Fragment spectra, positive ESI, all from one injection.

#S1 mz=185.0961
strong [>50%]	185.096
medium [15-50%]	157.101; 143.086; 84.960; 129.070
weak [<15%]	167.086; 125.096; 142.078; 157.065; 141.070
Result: Composition C13H13O+; not identified further. Estimated probability 0.95. RT 444 s.
Annotated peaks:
- 129.070 C10H9+ (loss of C3H4O)
- 141.070 C11H9+ (loss of C2H4O)
- 142.078 C11H10+•
- 143.086 C11H11+ (loss of C2H2O)
- 157.065 C11H9O+ (loss of C2H4)
- 157.101 C12H13+ (loss of CO)
- 167.086 C13H11+ (loss of H2O)
- 185.096 C13H13O+ precursor

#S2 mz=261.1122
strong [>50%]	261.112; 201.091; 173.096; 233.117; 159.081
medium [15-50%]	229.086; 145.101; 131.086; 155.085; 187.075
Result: Composition C15H17O4+; not identified further. Estimated probability 1.00. RT 456 s.
Annotated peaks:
- 131.086 C10H11+ (loss of C5H6O4)
- 145.101 C11H13+ (loss of C4H4O4)
- 155.085 C12H11+ (loss of C3H6O4)
- 159.081 C11H11O+ (loss of C4H6O3)
- 173.096 C12H13O+ (loss of C3H4O3)
- 187.075 C12H11O2+ (loss of C3H6O2)
- 201.091 C13H13O2+ (loss of C2H4O2)
- 229.086 C14H13O3+ (loss of CH4O)
- 233.117 C14H17O3+ (loss of CO)
- 261.112 C15H17O4+ precursor

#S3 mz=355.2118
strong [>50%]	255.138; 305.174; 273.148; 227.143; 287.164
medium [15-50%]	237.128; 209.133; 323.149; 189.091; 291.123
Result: Composition C19H31O6+; not identified further. Estimated probability 0.92. RT 459 s.
Annotated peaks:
- 189.091 C12H13O2+ (loss of C7H18O4)
- 209.133 C16H17+ (loss of C3H14O6)
- 227.143 C16H19O+ (loss of C3H12O5)
- 237.128 C17H17O+ (loss of C2H14O5)
- 255.138 C17H19O2+ (loss of C2H12O4)
- 273.148 C17H21O3+ (loss of C2H10O3)
- 287.164 C18H23O3+ (loss of CH8O3)
- 305.174 C18H25O4+ (loss of CH6O2)

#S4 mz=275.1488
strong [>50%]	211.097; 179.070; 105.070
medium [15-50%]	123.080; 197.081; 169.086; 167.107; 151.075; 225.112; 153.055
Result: Likely formula C13H22O6 ([M+H]+, ion C13H23O6+). Estimated probability 0.98. RT 462 s.
Annotated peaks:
- 105.070 C8H9+ (loss of C5H14O6)
- 123.080 C8H11O+ (loss of C5H12O5)
- 151.075 C9H11O2+ (loss of C4H12O4)
- 167.107 C10H15O2+ (loss of C3H8O4)
- 169.086 C9H13O3+ (loss of C4H10O3)
- 179.070 C10H11O3+ (loss of C3H12O3)
- 197.081 C10H13O4+ (loss of C3H10O2)
- 211.097 C11H15O4+ (loss of C2H8O2)
- 225.112 C12H17O4+ (loss of CH6O2)

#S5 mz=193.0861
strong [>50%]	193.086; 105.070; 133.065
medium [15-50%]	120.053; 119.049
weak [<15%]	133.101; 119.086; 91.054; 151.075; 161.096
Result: Composition C11H13O3+; not identified further. Estimated probability 1.00. RT 468 s.
Annotated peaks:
- 91.054 C7H7+ (loss of C4H6O3)
- 105.070 C8H9+ (loss of C3H4O3)
- 119.049 C8H7O+ (loss of C3H6O2)
- 119.086 C9H11+ (loss of C2H2O3)
- 133.065 C9H9O+ (loss of C2H4O2)
- 151.075 C9H11O2+ (loss of C2H2O)
- 193.086 C11H13O3+ precursor

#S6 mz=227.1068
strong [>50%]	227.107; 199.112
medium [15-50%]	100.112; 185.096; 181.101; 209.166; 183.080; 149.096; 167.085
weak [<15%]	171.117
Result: Composition C15H15O2+; not identified further. Estimated probability 1.00. RT 471 s.
Annotated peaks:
- 167.085 C13H11+ (loss of C2H4O2)
- 171.117 C13H15+ (loss of C2O2)
- 181.101 C14H13+ (loss of CH2O2)
- 183.080 C13H11O+ (loss of C2H4O)
- 185.096 C13H13O+ (loss of C2H2O)
- 199.112 C14H15O+ (loss of CO)
- 227.107 C15H15O2+ precursor

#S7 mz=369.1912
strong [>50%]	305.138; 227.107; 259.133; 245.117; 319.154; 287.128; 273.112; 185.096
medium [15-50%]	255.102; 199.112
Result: Composition C19H29O7+; not identified further. Estimated probability 0.97. RT 474 s.
Annotated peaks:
- 185.096 C13H13O+ (loss of C6H16O6)
- 199.112 C14H15O+ (loss of C5H14O6)
- 255.102 C16H15O3+ (loss of C3H14O4)
- 259.133 C16H19O3+ (loss of C3H10O4)
- 273.112 C16H17O4+ (loss of C3H12O3)
- 287.128 C17H19O4+ (loss of C2H10O3)
- 305.138 C17H21O5+ (loss of C2H8O2)
- 319.154 C18H23O5+ (loss of CH6O2)

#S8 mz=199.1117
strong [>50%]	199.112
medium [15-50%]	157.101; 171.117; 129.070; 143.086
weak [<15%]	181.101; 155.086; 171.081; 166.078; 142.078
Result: Composition C14H15O+; not identified further. Estimated probability 1.00. May be an in-source fragment of S6. RT 475 s.
Annotated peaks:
- 129.070 C10H9+ (loss of C4H6O)
- 143.086 C11H11+ (loss of C3H4O)
- 155.086 C12H11+ (loss of C2H4O)
- 157.101 C12H13+ (loss of C2H2O)
- 166.078 C13H10+•
- 171.081 C12H11O+ (loss of C2H4)
- 171.117 C13H15+ (loss of CO)
- 181.101 C14H13+ (loss of H2O)
- 199.112 C14H15O+ precursor

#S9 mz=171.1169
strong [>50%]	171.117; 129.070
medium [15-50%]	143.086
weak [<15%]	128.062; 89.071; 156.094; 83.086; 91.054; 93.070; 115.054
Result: Composition C13H15+; not identified further. Estimated probability 0.99. RT 476 s.
Annotated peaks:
- 83.086 C6H11+ (loss of C7H4)
- 91.054 C7H7+ (loss of C6H8)
- 93.070 C7H9+ (loss of C6H6)
- 115.054 C9H7+ (loss of C4H8)
- 128.062 C10H8+•
- 129.070 C10H9+ (loss of C3H6)
- 143.086 C11H11+ (loss of C2H4)
- 171.117 C13H15+ precursor

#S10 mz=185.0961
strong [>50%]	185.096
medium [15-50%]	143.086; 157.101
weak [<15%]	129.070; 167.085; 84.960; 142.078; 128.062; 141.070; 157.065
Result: Composition C13H13O+; not identified further. Estimated probability 1.00. RT 476 s.
Annotated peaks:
- 128.062 C10H8+•
- 129.070 C10H9+ (loss of C3H4O)
- 141.070 C11H9+ (loss of C2H4O)
- 142.078 C11H10+•
- 143.086 C11H11+ (loss of C2H2O)
- 157.065 C11H9O+ (loss of C2H4)
- 157.101 C12H13+ (loss of CO)
- 167.085 C13H11+ (loss of H2O)
- 185.096 C13H13O+ precursor

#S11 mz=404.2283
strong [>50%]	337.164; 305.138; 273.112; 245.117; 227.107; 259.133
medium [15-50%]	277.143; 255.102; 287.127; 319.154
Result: Likely formula C19H30O8 ([M+NH4]+, ion C19H34NO8+). Estimated probability 0.99. RT 478 s.
Annotated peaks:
- 259.133 C16H19O3+ (loss of C3H15NO5)
- 273.112 C16H17O4+ (loss of C3H17NO4)
- 277.143 C16H21O4+ (loss of C3H13NO4)
- 287.127 C17H19O4+ (loss of C2H15NO4)
- 305.138 C17H21O5+ (loss of C2H13NO3)
- 319.154 C18H23O5+ (loss of CH11NO3)
- 337.164 C18H25O6+ (loss of CH9NO2)

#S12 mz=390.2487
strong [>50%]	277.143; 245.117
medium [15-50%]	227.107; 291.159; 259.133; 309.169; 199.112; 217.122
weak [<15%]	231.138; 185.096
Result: Likely formula C19H32O7 ([M+NH4]+, ion C19H36NO7+). Estimated probability 0.97. RT 481 s.
Annotated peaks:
- 185.096 C13H13O+
- 199.112 C14H15O+ (loss of C5H21NO6)
- 259.133 C16H19O3+ (loss of C3H17NO4)
- 277.143 C16H21O4+ (loss of C3H15NO3)
- 291.159 C17H23O4+ (loss of C2H13NO3)
- 309.169 C17H25O5+ (loss of C2H11NO2)

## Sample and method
Source given for the study: environmental samples
Mass spectrometer: Q Exactive
Method: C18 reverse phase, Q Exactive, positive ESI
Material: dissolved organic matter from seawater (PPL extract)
Extract: solid phase extraction (PPL), methanol
Study: Lab ETNP 2017 and 2018
